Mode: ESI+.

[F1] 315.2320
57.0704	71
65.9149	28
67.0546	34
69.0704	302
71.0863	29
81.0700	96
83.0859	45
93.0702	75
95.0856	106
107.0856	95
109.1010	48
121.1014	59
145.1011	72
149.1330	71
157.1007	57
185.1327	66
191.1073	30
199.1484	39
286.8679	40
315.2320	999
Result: The ion is C21H31O2+. Confidence 1.00. tR 8.3 min.
Peak formulas, by exact mass: m/z 57.0704 C4H9+; m/z 67.0546 C5H7+; m/z 69.0704 C5H9+; m/z 71.0863 C5H11+; m/z 81.0700 C6H9+; m/z 83.0859 C6H11+; m/z 93.0702 C7H9+; m/z 95.0856 C7H11+; m/z 107.0856 C8H11+; m/z 109.1010 C8H13+; m/z 121.1014 C9H13+; m/z 145.1011 C11H13+; m/z 149.1330 C11H17+; m/z 157.1007 C12H13+; m/z 185.1327 C14H17+; m/z 191.1073 C12H15O2+; m/z 199.1484 C15H19+; m/z 315.2320 C21H31O2+ (precursor)

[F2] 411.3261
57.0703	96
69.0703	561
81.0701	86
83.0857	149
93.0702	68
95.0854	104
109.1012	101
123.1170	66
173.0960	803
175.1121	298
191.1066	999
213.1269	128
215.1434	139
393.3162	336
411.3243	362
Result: The ion is C28H43O2+. Likely class: Steroids and steroid derivatives. Confidence 1.00. tR 8.4 min.
Peak formulas, by exact mass: m/z 57.0703 C4H9+; m/z 69.0703 C5H9+; m/z 81.0701 C6H9+; m/z 83.0857 C6H11+; m/z 93.0702 C7H9+; m/z 95.0854 C7H11+; m/z 109.1012 C8H13+; m/z 123.1170 C9H15+; m/z 173.0960 C12H13O+; m/z 175.1121 C12H15O+; m/z 191.1066 C12H15O2+; m/z 213.1269 C15H17O+; m/z 215.1434 C15H19O+; m/z 393.3162 C28H41O+ loss of H2O; m/z 411.3243 C28H43O2+ (precursor)

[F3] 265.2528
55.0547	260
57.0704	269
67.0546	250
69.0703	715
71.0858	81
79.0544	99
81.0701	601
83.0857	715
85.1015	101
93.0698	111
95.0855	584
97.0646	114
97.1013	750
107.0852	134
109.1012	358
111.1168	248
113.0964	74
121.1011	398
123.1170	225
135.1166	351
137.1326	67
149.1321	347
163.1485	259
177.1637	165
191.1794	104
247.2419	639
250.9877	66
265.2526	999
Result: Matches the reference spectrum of FA 18:1: C18H34O2, ion [M+H-H2O]+. Double-bond position and branching are not determined. (fatty acid). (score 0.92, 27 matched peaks). tR 8.4 min.
Peak formulas, by exact mass: m/z 55.0547 C4H7+; m/z 57.0704 C4H9+; m/z 67.0546 C5H7+; m/z 69.0703 C5H9+; m/z 71.0858 C5H11+; m/z 79.0544 C6H7+; m/z 81.0701 C6H9+; m/z 83.0857 C6H11+; m/z 85.1015 C6H13+; m/z 93.0698 C7H9+; m/z 95.0855 C7H11+; m/z 97.0646 C6H9O+; m/z 97.1013 C7H13+; m/z 107.0852 C8H11+; m/z 109.1012 C8H13+; m/z 111.1168 C8H15+; m/z 121.1011 C9H13+; m/z 123.1170 C9H15+; m/z 135.1166 C10H15+; m/z 137.1326 C10H17+; m/z 149.1321 C11H17+; m/z 163.1485 C12H19+; m/z 177.1637 C13H21+ loss of C5H12O; m/z 191.1794 C14H23+ loss of C4H10O; m/z 247.2419 C18H31+ loss of H2O; m/z 265.2526 C18H33O+ (precursor)

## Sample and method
Source given for the study: environmental samples
MS platform: Q Exactive
This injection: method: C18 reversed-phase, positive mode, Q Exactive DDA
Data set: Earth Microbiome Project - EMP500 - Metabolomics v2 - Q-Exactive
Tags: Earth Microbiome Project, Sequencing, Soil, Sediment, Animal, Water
